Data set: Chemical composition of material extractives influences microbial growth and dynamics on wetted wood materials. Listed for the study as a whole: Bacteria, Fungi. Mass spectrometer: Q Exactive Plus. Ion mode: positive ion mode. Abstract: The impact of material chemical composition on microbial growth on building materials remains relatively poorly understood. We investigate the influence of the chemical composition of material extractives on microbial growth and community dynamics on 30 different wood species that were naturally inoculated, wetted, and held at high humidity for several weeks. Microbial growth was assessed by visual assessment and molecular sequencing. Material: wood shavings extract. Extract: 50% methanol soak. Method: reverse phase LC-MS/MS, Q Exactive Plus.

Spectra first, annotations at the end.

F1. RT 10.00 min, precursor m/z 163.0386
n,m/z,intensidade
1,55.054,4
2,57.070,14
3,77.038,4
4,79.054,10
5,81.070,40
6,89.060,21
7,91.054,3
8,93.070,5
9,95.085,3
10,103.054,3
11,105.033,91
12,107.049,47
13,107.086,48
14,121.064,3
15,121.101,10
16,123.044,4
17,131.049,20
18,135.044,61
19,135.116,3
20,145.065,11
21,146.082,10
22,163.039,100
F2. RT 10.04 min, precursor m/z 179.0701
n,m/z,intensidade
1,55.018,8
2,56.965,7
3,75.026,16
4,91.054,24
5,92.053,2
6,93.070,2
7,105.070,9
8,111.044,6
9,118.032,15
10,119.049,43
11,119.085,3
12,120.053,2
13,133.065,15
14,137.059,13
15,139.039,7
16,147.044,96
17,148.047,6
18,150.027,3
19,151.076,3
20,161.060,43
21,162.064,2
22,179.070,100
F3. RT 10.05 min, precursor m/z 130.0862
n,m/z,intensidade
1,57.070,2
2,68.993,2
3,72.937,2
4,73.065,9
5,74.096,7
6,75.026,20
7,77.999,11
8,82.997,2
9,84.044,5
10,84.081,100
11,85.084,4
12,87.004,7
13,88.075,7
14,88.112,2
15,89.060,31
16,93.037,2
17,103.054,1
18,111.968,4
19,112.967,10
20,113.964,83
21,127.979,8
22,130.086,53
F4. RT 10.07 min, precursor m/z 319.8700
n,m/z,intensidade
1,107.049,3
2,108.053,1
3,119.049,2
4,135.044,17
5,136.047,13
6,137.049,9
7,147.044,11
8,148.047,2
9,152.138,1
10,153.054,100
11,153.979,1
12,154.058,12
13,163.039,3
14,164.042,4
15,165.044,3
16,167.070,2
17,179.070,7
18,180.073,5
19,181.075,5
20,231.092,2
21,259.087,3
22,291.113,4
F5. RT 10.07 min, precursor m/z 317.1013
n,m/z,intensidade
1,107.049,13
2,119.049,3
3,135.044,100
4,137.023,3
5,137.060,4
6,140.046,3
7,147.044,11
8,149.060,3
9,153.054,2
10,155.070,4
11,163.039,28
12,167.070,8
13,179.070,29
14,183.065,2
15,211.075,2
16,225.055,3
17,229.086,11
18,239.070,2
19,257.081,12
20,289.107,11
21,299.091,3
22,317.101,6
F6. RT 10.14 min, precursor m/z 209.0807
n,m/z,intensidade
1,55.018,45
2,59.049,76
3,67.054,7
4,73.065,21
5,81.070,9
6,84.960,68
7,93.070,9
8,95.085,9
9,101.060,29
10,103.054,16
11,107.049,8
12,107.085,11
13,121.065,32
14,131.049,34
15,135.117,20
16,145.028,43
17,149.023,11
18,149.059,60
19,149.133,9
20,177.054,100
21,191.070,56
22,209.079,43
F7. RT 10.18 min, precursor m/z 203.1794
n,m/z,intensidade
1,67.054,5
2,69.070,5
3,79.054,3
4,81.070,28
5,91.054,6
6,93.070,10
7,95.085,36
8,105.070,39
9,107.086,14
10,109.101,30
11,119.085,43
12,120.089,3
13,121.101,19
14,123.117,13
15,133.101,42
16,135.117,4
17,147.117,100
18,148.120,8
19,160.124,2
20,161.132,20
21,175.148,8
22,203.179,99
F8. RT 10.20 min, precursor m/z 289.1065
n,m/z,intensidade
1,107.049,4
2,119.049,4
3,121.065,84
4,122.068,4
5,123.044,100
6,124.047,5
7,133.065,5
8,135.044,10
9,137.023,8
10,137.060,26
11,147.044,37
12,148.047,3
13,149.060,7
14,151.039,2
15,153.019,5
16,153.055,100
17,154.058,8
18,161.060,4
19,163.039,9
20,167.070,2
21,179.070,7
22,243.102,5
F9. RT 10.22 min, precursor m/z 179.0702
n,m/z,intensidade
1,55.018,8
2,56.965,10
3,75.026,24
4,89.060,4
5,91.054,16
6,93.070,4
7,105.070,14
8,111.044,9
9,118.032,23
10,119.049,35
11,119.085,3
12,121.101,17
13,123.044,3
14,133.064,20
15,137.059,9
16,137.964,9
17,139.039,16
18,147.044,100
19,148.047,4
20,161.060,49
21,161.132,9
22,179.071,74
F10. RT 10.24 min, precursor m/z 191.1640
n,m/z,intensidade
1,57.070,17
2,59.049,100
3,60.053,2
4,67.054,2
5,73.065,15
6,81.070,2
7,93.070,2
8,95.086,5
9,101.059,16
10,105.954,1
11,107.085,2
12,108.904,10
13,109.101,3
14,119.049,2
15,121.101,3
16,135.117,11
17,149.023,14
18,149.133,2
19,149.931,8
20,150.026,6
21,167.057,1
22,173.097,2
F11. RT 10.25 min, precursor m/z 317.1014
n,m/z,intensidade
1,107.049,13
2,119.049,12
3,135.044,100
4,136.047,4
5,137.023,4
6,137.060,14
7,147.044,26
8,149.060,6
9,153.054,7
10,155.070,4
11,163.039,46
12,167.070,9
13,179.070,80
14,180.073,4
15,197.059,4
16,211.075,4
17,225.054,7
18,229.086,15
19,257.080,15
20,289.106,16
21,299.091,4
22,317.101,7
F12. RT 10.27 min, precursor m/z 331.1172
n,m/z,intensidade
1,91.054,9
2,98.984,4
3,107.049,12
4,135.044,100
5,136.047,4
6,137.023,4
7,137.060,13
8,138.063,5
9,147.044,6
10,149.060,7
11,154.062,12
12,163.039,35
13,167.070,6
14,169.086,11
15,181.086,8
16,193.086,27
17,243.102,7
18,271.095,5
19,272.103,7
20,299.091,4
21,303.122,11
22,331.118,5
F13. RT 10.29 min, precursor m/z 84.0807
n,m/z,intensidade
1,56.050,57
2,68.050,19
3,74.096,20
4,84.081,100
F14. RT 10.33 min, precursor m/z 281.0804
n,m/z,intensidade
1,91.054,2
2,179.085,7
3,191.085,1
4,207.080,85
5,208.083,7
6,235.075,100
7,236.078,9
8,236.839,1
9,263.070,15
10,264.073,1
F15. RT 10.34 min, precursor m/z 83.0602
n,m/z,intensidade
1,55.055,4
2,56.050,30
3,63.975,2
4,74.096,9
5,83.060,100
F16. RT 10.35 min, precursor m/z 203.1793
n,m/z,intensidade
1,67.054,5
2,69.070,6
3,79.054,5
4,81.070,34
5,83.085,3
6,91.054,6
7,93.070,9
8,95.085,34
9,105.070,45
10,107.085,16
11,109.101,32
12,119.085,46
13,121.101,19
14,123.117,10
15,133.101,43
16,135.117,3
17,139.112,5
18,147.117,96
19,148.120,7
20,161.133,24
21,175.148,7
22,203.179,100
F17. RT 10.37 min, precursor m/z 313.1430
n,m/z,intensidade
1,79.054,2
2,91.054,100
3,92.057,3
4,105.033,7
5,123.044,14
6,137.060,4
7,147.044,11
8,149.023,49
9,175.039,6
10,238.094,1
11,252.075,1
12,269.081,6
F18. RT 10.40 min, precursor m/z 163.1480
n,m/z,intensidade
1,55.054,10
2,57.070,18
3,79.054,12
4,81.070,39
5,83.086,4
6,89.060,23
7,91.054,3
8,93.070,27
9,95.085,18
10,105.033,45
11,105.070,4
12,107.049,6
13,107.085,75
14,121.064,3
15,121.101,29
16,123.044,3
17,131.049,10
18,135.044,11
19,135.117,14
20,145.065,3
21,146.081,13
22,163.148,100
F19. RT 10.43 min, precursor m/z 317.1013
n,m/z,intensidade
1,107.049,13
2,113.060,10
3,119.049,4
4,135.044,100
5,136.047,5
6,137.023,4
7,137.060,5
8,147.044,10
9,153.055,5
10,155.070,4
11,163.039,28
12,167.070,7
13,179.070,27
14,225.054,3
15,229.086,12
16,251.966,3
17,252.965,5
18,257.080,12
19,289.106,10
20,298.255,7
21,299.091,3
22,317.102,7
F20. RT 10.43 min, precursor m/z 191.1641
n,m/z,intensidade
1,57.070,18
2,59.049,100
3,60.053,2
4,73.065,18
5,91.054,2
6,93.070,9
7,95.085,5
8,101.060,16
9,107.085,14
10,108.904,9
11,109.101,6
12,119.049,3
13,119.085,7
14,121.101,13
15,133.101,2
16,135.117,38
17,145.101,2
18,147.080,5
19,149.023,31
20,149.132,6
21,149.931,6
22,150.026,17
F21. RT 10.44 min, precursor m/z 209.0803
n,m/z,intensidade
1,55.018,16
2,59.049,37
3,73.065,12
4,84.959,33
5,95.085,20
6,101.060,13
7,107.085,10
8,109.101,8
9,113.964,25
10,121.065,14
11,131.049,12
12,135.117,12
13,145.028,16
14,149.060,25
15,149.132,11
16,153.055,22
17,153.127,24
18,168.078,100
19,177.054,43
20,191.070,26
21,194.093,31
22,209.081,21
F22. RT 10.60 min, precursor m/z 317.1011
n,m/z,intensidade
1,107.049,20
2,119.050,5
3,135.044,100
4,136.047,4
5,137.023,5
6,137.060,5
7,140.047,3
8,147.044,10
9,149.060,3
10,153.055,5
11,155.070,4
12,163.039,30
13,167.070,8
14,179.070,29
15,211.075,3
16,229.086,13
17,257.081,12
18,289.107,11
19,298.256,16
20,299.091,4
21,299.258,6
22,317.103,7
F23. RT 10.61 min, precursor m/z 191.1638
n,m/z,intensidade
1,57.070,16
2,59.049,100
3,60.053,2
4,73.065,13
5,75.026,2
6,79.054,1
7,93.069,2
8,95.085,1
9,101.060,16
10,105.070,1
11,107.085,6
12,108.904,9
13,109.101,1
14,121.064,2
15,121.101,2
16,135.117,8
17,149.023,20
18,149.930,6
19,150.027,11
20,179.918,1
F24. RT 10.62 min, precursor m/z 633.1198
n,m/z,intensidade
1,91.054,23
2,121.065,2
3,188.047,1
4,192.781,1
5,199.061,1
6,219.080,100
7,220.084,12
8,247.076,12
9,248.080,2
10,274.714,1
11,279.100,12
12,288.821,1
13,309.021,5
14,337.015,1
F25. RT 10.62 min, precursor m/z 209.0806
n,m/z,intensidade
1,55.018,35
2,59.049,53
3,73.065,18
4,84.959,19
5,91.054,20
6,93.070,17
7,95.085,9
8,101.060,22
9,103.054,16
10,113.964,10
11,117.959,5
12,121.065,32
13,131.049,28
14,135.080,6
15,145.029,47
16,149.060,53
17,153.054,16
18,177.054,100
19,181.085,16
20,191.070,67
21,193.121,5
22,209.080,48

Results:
F1 (163.0386): The ion is C9H7O3+. Possibly formed in the source. (p = 1.00)
F2 (179.0701): [M+H]+ of C10H10O3. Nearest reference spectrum Coniferyl aldehyde, COc1cc(C=CC=O)ccc1O; the fit is partial, so an isomer is as likely. Co-elutes with F5, which gives this ion as a fragment: possibly formed in the source.
F3 (130.0862): The ion is C6H12NO2+. (p = 0.99)
F4 (319.8700): Unassigned.
F5 (317.1013): The ion is C17H17O6+.
F6 (209.0807): The ion is C11H13O4+. (p = 1.00).
Structure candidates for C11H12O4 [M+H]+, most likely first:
Sinapaldehyde, COc1cc(C=CC=O)cc(OC)c1O, p=19%
Methyl ferulate, COC(=O)C=Cc1ccc(O)c(OC)c1, p=6%
not listed, p=75%
F7 (203.1794): The ion is C15H23+.
F8 (289.1065): The ion is C16H17O5+.
F9 (179.0702): C10H10O3, [M+H]+: Coniferyl aldehyde or an isomer (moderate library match). c1c(C=CC=O)ccc(O)c1OC May be an in-source fragment of F11.
F10 (191.1640): Likely formula C10H22O3 ([M+H]+, ion C10H23O3+). Likely class: Organooxygen compounds.
Structure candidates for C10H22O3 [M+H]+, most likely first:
1-(1-butoxypropan-2-yloxy)propan-2-ol, CCCCOCC(C)OCC(C)O, p=17%
3-(3-butoxypropoxy)propan-1-ol, CCCCOCCCOCCCO (in silico), p=3%
not listed, p=80%
F11 (317.1014): Likely formula C17H16O6 ([M+H]+, ion C17H17O6+). (p = 0.91).
Structure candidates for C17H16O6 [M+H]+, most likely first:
COc1cc(C2COc3cc(O)ccc3C2=O)cc(OC)c1O, p=10%
violanone, COc1ccc(C2COc3cc(O)ccc3C2=O)c(OC)c1O, p=9%
COc1cc(C2COc3cc(O)ccc3C2=O)cc(O)c1OC (in silico), p=8%
not listed, p=73%
F12 (331.1172): Likely formula C18H18O6 ([M+H]+, ion C18H19O6+). (p = 0.97).
Structure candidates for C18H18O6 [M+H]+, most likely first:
COc1cc(C2COc3cc(O)ccc3C2=O)cc(OC)c1OC (in silico), p=14%
3'-o-methylviolanone, COc1ccc(C2COc3cc(O)ccc3C2=O)c(OC)c1OC, p=4%
COc1cc(OC)c(C2COc3cc(O)ccc3C2=O)cc1OC, p=3%
not listed, p=79%
F13 (84.0807): The ion is C5H10N+.
Structure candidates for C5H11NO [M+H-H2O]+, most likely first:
N-Butylformamide, CCCCNC=O, p=28%
Isovaleramide, CC(C)CC(N)=O, p=10%
N-Isobutylformamide, CC(C)CNC=O, p=6%
N-propylacetamide, CCCNC(C)=O, p=5%
Pentanamide, CCCCC(N)=O, p=5%
not listed, p=46%
F14 (281.0804): The ion is C17H13O4+.
F15 (83.0602): Likely formula C4H6N2 ([M+H]+, ion C4H7N2+).
Structure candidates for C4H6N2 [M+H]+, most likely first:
Fomepizole, Cc1cn[nH]c1, p=38%
4-methylimidazole, Cc1cnc[nH]1, p=7%
not listed, p=55%
F16 (203.1793): The ion is C15H23+.
F17 (313.1430): The ion is C19H21O4+.
F18 (163.1480): The ion is C12H19+. (p = 0.99)
F19 (317.1013): Likely formula C17H16O6 ([M+H]+, ion C17H17O6+).
Structure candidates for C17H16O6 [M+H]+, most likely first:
COc1cc(C2COc3cc(O)ccc3C2=O)cc(OC)c1O, p=10%
violanone, COc1ccc(C2COc3cc(O)ccc3C2=O)c(OC)c1O, p=9%
COc1cc(C2COc3cc(O)ccc3C2=O)cc(O)c1OC (in silico), p=8%
not listed, p=73%
F20 (191.1641): Likely formula C10H22O3 ([M+H]+, ion C10H23O3+). Likely class: Organooxygen compounds.
Structure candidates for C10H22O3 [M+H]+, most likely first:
1-(1-butoxypropan-2-yloxy)propan-2-ol, CCCCOCC(C)OCC(C)O, p=17%
3-(3-butoxypropoxy)propan-1-ol, CCCCOCCCOCCCO (in silico), p=3%
not listed, p=80%
F21 (209.0803): The ion is C11H13O4+. (p = 1.00)
F22 (317.1011): Likely formula C17H16O6 ([M+H]+, ion C17H17O6+). (p = 0.92).
Structure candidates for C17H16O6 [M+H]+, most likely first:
COc1cc(C2COc3cc(O)ccc3C2=O)cc(OC)c1O, p=10%
violanone, COc1ccc(C2COc3cc(O)ccc3C2=O)c(OC)c1O, p=9%
COc1cc(C2COc3cc(O)ccc3C2=O)cc(O)c1OC (in silico), p=8%
not listed, p=73%
F23 (191.1638): Likely formula C10H22O3 ([M+H]+, ion C10H23O3+).
Structure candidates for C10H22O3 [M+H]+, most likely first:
1-(1-butoxypropan-2-yloxy)propan-2-ol, CCCCOCC(C)OCC(C)O, p=17%
3-(3-butoxypropoxy)propan-1-ol, CCCCOCCCOCCCO (in silico), p=3%
not listed, p=80%
F24 (633.1198): Not annotated.
F25 (209.0806): The ion is C11H13O4+. (p = 1.00).
Structure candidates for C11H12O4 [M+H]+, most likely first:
Sinapaldehyde, COc1cc(C=CC=O)cc(OC)c1O, p=19%
Methyl ferulate, COC(=O)C=Cc1ccc(O)c(OC)c1, p=6%
not listed, p=75%
